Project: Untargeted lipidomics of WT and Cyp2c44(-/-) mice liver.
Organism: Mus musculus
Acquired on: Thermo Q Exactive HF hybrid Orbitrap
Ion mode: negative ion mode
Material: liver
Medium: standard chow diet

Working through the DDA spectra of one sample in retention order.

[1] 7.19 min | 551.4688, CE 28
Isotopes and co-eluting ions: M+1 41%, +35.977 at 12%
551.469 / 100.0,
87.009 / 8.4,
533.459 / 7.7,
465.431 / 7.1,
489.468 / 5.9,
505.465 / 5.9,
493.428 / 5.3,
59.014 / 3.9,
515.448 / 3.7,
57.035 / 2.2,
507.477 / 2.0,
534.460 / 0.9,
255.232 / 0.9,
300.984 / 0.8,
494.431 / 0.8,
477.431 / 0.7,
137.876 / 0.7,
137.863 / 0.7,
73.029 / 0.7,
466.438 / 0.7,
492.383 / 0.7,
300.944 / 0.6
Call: Composition C34H63O5-; not identified further. Confidence 0.99.
Peak formulas, by exact mass: 551.469 C34H63O5- precursor; 533.459 C34H61O4-; 515.448 C34H59O3-; 507.477 C33H63O3-; 505.465 C33H61O3-; 493.428 C31H57O4-; 489.468 C33H61O2-; 477.431 C31H57O3-; 465.431 C30H57O3-; 255.232 C16H31O2-; 87.009 C3H3O3-; 73.029 C3H5O2-; 59.014 C2H3O2-; 57.035 C3H5O-

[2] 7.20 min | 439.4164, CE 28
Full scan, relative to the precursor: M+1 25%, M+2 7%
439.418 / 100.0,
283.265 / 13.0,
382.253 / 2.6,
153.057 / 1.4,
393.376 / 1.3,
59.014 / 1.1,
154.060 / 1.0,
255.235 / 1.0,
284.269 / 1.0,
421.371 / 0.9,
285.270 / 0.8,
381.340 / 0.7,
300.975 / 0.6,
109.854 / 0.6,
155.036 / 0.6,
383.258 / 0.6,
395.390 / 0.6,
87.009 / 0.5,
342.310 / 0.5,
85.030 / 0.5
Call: C28H55O3-; most likely C28H56O3 as [M-H]-. No structure assigned. Likely class: Fatty Acyls. Confidence 0.94.
Ranked candidates for C28H56O3 [M-H]-: 12% 12-hydroxydodecyl hexadecanoate, CCCCCCCCCCCCCCCC(=O)OCCCCCCCCCCCCO; 7% 10-hydroxydecyl octadecanoate, CCCCCCCCCCCCCCCCCC(=O)OCCCCCCCCCCO; 7% decyl 12-hydroxyoctadecanoate, CCCCCCCCCCOC(=O)CCCCCCCCCCC(O)CCCCCC; 6% [(7S)-7-hydroxyoctadecyl] decanoate, CCCCCCCCCCCC(O)CCCCCCOC(=O)CCCCCCCCC; 68% something else
Peak formulas, by exact mass: 439.418 C28H55O3- precursor; 395.390 C26H51O2-; 393.376 C26H49O2-; 283.265 C18H35O2-; 87.009 C3H3O3-; 59.014 C2H3O2-

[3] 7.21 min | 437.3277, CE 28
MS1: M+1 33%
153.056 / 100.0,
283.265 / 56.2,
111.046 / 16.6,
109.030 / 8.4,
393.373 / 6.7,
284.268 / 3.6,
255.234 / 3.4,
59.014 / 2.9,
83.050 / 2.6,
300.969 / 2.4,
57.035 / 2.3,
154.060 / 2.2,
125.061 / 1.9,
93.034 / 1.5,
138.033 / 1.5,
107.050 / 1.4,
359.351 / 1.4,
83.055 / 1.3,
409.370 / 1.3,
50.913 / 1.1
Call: Composition C26H45O5-; not identified further. Confidence 0.93.
Peak formulas, by exact mass: 283.265 C18H35O2-; 153.056 C8H9O3-; 111.046 C6H7O2-; 109.030 C6H5O2-

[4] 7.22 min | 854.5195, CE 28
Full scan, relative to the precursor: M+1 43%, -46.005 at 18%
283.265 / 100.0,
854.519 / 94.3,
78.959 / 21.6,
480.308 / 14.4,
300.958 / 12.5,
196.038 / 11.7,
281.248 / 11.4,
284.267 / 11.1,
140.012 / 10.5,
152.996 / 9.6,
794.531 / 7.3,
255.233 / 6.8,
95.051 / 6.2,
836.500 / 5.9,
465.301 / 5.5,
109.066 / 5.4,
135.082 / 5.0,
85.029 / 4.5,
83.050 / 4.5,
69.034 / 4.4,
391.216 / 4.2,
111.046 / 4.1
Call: Composition C45H77NO12P-; not identified further. Confidence 0.94.
Peak formulas, by exact mass: 854.519 C45H77NO12P- precursor; 480.308 C27H44O7-•; 283.265 C18H35O2-; 281.248 C18H33O2-; 255.233 C16H31O2-; 196.038 C5H11NO5P-; 152.996 C3H6O5P-; 140.012 C2H7NO4P-; 135.082 C9H11O-; 111.046 C6H7O2-; 109.066 C7H9O-; 95.051 C6H7O-; 85.029 C4H5O2-; 83.050 C5H7O-; 78.959 O3P-

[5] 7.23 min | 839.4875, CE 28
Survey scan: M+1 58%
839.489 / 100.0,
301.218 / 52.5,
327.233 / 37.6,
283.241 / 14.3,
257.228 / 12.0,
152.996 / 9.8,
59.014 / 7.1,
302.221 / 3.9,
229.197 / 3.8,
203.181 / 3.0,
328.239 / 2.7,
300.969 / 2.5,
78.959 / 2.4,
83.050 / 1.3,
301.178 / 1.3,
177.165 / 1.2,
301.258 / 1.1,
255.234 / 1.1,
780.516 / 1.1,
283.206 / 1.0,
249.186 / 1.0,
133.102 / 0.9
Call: Level 3: PG 20:5_22:6 | C48H73O10P | [M-H]-. Chain lengths come from the fragments; sn-positions and double-bond positions are open.
Peak formulas, by exact mass: 839.489 C48H72O10P- precursor; 327.233 C22H31O2-; 301.218 C20H29O2-; 257.228 C19H29-; 229.197 C17H25-; 203.181 C15H23-; 152.996 C3H6O5P-; 78.959 O3P-; 59.014 C2H3O2-

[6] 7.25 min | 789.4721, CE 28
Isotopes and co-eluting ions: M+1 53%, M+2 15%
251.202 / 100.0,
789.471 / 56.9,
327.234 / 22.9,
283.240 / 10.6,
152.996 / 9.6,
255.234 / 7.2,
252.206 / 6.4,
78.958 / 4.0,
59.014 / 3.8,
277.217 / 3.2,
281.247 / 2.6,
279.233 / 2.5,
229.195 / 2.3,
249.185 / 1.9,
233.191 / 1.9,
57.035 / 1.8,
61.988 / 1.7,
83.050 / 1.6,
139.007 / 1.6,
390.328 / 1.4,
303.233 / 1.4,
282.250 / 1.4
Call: [M-H]- of PG 16:2_22:6, C44H71O10P (rule-based lipid annotation).
Peak formulas, by exact mass: 789.471 C44H70O10P- precursor; 327.234 C22H31O2-; 255.234 C16H31O2-; 251.202 C16H27O2-; 152.996 C3H6O5P-

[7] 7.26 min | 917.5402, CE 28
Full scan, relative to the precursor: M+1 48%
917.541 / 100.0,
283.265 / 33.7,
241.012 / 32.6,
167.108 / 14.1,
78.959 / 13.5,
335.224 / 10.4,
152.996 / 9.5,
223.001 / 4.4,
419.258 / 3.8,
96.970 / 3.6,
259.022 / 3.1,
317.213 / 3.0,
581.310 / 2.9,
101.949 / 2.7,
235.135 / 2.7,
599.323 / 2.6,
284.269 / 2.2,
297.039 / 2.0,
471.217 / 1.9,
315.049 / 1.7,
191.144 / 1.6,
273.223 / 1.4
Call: C47H82O15P-; most likely C47H83O15P as [M-H]-. No structure assigned. Likely class: Glycerophospholipids. Confidence 0.96.
Peak formulas, by exact mass: 917.541 C47H82O15P- precursor; 599.323 C27H52O12P-; 581.310 C27H50O11P-; 419.258 C21H40O6P-; 335.224 C20H31O4-; 317.213 C20H29O3-; 315.049 C9H16O10P-; 297.039 C9H14O9P-; 283.265 C18H35O2-; 273.223 C19H29O-; 259.022 C6H12O9P-; 241.012 C6H10O8P-; 235.135 C14H19O3-; 223.001 C6H8O7P-; 191.144 C13H19O-; 167.108 C10H15O2-; 152.996 C3H6O5P-; 96.970 H2O4P-; 78.959 O3P-

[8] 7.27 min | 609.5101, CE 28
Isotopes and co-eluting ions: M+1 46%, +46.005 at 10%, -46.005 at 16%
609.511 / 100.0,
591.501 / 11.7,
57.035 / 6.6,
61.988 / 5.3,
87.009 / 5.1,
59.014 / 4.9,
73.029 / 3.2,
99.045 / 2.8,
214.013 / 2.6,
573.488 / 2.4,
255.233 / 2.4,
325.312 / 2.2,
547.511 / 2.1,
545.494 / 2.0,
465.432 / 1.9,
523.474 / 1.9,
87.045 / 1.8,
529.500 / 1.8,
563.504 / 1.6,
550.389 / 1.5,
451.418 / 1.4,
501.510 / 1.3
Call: Composition C37H69O6-; not identified further. Confidence 0.95.
Peak formulas, by exact mass: 609.511 C37H69O6- precursor; 591.501 C37H67O5-; 573.488 C37H65O4-; 563.504 C36H67O4-; 547.511 C36H67O3-; 545.494 C36H65O3-; 529.500 C36H65O2-; 523.474 C33H63O4-; 465.432 C30H57O3-; 451.418 C29H55O3-; 325.312 C21H41O2-; 255.233 C16H31O2-; 99.045 C5H7O2-; 87.045 C4H7O2-; 87.009 C3H3O3-; 73.029 C3H5O2-; 59.014 C2H3O2-; 57.035 C3H5O-

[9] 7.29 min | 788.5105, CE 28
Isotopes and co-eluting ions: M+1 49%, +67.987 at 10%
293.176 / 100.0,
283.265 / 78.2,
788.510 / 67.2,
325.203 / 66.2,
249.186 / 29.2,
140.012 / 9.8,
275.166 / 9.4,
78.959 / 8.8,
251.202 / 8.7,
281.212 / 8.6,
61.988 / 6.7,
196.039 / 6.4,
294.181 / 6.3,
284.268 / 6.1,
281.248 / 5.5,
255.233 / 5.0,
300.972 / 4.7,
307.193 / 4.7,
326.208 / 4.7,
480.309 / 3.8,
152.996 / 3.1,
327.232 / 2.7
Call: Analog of PE 34:3;O3; mass difference +28.0313, +C2H4. Formula C41H76NO11P, [M-H]-. Probably C2H4 more (chain two carbons longer, or two methyls); the site is not known. The scaffold is a hypothesis.
Peak formulas, by exact mass: 788.510 C41H75NO11P- precursor; 325.203 C18H29O5-; 307.193 C18H27O4-; 293.176 C17H25O4-; 283.265 C18H35O2-; 275.166 C17H23O3-; 255.233 C16H31O2-; 249.186 C16H25O2-; 196.039 C5H11NO5P-

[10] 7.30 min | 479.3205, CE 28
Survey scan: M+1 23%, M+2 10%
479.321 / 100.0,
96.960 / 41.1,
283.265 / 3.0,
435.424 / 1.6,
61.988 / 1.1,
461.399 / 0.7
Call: C28H47O4S-; most likely C28H48O4S as [M-H]-. No structure assigned. Likely class: Steroids and steroid derivatives. Confidence 0.98.
Peak formulas, by exact mass: 479.321 C28H47O4S- precursor; 283.265 C18H35O2-; 96.960 HO4S-

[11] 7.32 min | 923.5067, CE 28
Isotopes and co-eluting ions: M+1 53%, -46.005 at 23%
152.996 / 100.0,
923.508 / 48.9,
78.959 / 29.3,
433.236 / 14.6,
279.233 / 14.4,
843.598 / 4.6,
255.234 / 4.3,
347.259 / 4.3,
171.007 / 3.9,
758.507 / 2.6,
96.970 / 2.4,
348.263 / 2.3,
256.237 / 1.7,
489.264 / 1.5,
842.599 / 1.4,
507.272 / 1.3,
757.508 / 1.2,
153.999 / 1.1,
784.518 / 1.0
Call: Level 3: C45H82O15P2 | [M-H]- | *OCC(O)COP(=O)(O)OCC(O)COP(=O)(O)OCC(O)CO* with * = 2 chains, 36:4 in total or isomer. Sum composition; the individual chains are not resolved.
Peak formulas, by exact mass: 923.508 C45H81O15P2- precursor; 433.236 C21H38O7P-; 279.233 C18H31O2-; 171.007 C3H8O6P-; 152.996 C3H6O5P-; 78.959 O3P-

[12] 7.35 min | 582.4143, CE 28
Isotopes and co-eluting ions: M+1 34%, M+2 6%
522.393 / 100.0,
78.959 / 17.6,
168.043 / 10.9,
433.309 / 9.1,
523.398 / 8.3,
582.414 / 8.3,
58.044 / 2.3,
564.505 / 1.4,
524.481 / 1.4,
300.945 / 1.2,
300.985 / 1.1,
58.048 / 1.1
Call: Composition C29H61NO8P-; not identified further. Likely class: Glycerophospholipids. Confidence 0.99.
Peak formulas, by exact mass: 582.414 C29H61NO8P- precursor; 522.393 C27H57NO6P-; 433.309 C23H46O5P-; 168.043 C4H11NO4P-; 78.959 O3P-

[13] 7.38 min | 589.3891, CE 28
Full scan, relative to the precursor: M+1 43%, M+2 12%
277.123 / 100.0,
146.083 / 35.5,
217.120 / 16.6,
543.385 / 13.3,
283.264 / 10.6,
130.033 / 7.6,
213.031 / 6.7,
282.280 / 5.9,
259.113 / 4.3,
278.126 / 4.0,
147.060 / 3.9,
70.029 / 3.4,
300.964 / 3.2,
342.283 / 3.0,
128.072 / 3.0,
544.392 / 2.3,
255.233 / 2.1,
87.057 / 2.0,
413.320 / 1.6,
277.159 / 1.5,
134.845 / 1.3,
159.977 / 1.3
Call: Composition C30H57N2O7S-; not identified further. Likely class: Fatty Acyls. Confidence 0.98.
Peak formulas, by exact mass: 543.385 C29H55N2O5S-; 283.264 C18H35O2-; 282.280 C18H36NO-; 217.120 C9H17N2O4-; 146.083 C6H12NO3-; 130.033 C5H8NOS-

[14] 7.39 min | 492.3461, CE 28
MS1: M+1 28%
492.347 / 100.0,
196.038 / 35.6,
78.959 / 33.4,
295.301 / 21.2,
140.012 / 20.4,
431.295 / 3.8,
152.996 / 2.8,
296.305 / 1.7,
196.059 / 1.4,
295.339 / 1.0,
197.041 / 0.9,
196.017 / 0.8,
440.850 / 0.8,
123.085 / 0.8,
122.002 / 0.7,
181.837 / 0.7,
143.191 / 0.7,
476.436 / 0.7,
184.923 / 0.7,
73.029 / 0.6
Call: Composition C25H51NO6P-; not identified further. Likely class: Glycerophospholipids. Confidence 1.00.
Peak formulas, by exact mass: 492.347 C25H51NO6P- precursor; 431.295 C23H44O5P-; 295.301 C20H39O-; 196.038 C5H11NO5P-; 152.996 C3H6O5P-; 140.012 C2H7NO4P-; 78.959 O3P-

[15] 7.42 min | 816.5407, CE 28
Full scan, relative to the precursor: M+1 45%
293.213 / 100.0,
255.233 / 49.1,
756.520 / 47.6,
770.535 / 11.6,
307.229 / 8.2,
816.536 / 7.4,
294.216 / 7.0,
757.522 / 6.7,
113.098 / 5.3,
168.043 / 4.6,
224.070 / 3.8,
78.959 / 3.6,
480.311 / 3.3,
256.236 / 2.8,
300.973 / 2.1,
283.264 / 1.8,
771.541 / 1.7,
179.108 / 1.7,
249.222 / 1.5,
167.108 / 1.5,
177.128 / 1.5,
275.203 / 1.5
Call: Composition C43H79NO11P-; not identified further. Likely class: Glycerophospholipids. Confidence 0.99.
Peak formulas, by exact mass: 816.536 C43H79NO11P- precursor; 770.535 C42H77NO9P-; 756.520 C41H75NO9P-; 307.229 C19H31O3-; 293.213 C18H29O3-; 255.233 C16H31O2-; 168.043 C4H11NO4P-; 113.098 C7H13O-

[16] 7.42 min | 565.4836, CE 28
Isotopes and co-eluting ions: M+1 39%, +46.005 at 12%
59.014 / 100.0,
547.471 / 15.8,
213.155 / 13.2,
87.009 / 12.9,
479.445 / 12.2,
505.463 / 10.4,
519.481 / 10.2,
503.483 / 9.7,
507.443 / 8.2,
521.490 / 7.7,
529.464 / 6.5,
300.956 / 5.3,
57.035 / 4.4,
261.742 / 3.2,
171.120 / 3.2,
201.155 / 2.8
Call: Composition C35H65O5-; not identified further. Likely class: Fatty Acyls. Confidence 0.99.
Peak formulas, by exact mass: 529.464 C35H61O3-; 519.481 C34H63O3-; 507.443 C32H59O4-; 505.463 C33H61O3-; 503.483 C34H63O2-; 87.009 C3H3O3-; 59.014 C2H3O2-; 57.035 C3H5O-

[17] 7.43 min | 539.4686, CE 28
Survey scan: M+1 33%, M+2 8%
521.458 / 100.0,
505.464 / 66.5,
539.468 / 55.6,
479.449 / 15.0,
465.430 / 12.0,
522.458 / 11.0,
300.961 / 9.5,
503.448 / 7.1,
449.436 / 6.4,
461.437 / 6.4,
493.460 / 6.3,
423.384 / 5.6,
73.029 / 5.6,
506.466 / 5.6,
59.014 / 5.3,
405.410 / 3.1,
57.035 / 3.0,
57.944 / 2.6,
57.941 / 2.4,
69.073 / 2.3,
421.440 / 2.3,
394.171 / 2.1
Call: Composition C33H63O5-; not identified further. Confidence 0.98.
Peak formulas, by exact mass: 539.468 C33H63O5- precursor; 521.458 C33H61O4-; 503.448 C33H59O3-; 479.449 C31H59O3-; 465.430 C30H57O3-; 461.437 C31H57O2-; 449.436 C30H57O2-; 423.384 C27H51O3-; 73.029 C3H5O2-; 59.014 C2H3O2-

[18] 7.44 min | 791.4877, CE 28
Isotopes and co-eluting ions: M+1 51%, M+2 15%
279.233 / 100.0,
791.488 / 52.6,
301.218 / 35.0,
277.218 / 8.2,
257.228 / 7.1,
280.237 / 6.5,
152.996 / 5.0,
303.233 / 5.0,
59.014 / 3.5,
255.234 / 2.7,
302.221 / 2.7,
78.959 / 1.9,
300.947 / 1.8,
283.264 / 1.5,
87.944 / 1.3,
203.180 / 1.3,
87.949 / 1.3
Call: phosphatidylglycerol (or its isomer BMP); PG 18:2_20:5; C44H73O10P; [M-H]-.
Peak formulas, by exact mass: 791.488 C44H72O10P- precursor; 303.233 C20H31O2-; 301.218 C20H29O2-; 279.233 C18H31O2-; 277.218 C18H29O2-; 257.228 C19H29-; 152.996 C3H6O5P-

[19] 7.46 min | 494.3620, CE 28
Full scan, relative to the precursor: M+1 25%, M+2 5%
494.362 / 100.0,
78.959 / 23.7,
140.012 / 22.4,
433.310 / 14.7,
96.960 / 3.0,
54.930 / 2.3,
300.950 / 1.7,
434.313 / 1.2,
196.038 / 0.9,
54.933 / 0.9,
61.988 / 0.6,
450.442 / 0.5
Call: C25H53NO6P-; most likely C25H54NO6P as [M-H]-. No structure assigned. Confidence 0.97.
Peak formulas, by exact mass: 494.362 C25H53NO6P- precursor; 433.310 C23H46O5P-; 140.012 C2H7NO4P-; 78.959 O3P-

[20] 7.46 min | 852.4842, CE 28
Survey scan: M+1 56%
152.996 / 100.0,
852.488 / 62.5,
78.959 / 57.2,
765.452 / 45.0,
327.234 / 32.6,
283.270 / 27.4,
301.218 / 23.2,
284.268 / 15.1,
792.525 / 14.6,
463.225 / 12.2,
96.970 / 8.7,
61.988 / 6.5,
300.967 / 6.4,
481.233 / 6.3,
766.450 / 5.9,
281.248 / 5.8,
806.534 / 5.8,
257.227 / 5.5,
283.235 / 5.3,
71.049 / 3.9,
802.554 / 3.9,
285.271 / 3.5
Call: PS 20:5_22:6, C48H72NO10P, [M-H]-; phosphatidylserine by its class-specific fragments. Chain lengths come from the fragments; sn-positions and double-bond positions are open.
Peak formulas, by exact mass: 852.488 C48H71NO10P- precursor; 765.452 C45H66O8P-; 463.225 C25H36O6P-; 327.234 C22H31O2-; 301.218 C20H29O2-; 257.227 C19H29-; 152.996 C3H6O5P-; 96.970 H2O4P-; 78.959 O3P-

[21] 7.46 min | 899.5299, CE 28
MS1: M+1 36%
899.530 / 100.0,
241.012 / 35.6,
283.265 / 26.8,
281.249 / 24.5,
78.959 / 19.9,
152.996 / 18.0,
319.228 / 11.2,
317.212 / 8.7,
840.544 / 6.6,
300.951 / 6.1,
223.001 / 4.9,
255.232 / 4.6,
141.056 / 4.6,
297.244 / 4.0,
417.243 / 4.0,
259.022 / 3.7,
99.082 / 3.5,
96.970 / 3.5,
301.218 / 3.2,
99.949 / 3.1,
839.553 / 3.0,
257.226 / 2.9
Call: C47H80O14P-; most likely C47H81O14P as [M-H]-. No structure assigned. Likely class: Glycerophospholipids. Confidence 0.97.
Peak formulas, by exact mass: 899.530 C47H80O14P- precursor; 319.228 C20H31O3-; 317.212 C20H29O3-; 301.218 C20H29O2-; 297.244 C18H33O3-; 283.265 C18H35O2-; 281.249 C18H33O2-; 259.022 C6H12O9P-; 255.232 C16H31O2-; 241.012 C6H10O8P-; 223.001 C6H8O7P-; 152.996 C3H6O5P-; 141.056 C7H9O3-; 99.082 C6H11O-; 96.970 H2O4P-; 78.959 O3P-

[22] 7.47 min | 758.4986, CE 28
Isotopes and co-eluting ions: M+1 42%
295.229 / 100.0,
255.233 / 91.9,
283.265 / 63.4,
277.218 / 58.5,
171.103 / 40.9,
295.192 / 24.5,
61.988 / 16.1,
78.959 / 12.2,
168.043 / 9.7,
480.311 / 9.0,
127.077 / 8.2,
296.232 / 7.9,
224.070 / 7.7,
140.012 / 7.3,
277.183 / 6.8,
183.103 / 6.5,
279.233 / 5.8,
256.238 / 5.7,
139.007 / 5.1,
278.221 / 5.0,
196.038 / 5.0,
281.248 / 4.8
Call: Ion formula probably C40H73NO10P-. Likely class: Glycerophospholipids. Confidence 0.79.
Peak formulas, by exact mass: 480.311 C23H47NO7P-; 295.229 C18H31O3-; 295.192 C17H27O4-; 283.265 C18H35O2-; 281.248 C18H33O2-; 279.233 C18H31O2-; 277.218 C18H29O2-; 255.233 C16H31O2-; 224.070 C7H15NO5P-; 196.038 C5H11NO5P-; 183.103 C10H15O3-; 171.103 C9H15O3-; 168.043 C4H11NO4P-; 140.012 C2H7NO4P-; 127.077 C7H11O2-; 78.959 O3P-

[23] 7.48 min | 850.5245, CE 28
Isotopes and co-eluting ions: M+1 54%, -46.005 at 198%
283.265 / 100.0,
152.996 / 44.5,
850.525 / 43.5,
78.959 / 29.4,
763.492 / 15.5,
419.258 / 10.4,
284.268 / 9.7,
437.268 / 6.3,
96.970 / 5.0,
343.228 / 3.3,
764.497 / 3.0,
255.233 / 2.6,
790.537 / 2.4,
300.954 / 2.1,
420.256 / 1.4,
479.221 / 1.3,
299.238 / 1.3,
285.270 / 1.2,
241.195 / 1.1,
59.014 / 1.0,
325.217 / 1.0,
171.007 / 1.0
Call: Composition C46H77NO11P-; not identified further. Likely class: Glycerophospholipids. Confidence 0.96.
Peak formulas, by exact mass: 850.525 C46H77NO11P- precursor; 763.492 C43H72O9P-; 437.268 C21H42O7P-; 419.258 C21H40O6P-; 283.265 C18H35O2-; 152.996 C3H6O5P-; 96.970 H2O4P-; 78.959 O3P-

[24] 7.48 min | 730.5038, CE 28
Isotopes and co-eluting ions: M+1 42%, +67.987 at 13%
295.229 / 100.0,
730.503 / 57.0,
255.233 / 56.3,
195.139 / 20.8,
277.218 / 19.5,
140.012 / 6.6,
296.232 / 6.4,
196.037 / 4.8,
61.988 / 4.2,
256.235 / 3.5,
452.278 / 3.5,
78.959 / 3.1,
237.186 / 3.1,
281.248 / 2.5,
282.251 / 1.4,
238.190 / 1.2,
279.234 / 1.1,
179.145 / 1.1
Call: Lipid PE 34:2;O (C39H74NO9P, [M-H]-); chains and positions are not fixed. Confidence 0.99.
Peak formulas, by exact mass: 730.503 C39H73NO9P- precursor; 295.229 C18H31O3-; 277.218 C18H29O2-; 255.233 C16H31O2-; 196.037 C5H11NO5P-; 195.139 C12H19O2-; 140.012 C2H7NO4P-

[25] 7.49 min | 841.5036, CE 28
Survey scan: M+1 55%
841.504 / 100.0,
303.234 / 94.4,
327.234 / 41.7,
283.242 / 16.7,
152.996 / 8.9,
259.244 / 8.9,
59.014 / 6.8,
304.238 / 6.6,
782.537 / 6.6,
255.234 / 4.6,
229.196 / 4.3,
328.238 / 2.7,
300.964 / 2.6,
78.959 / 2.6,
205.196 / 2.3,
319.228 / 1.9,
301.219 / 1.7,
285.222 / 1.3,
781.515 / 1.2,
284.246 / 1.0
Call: Level 3: PG 20:4_22:6 | C48H75O10P | [M-H]-. Chain lengths come from the fragments; sn-positions and double-bond positions are open.
Peak formulas, by exact mass: 841.504 C48H74O10P- precursor; 327.234 C22H31O2-; 303.234 C20H31O2-; 283.242 C21H31-; 259.244 C19H31-; 255.234 C16H31O2-; 229.196 C17H25-; 152.996 C3H6O5P-; 59.014 C2H3O2-
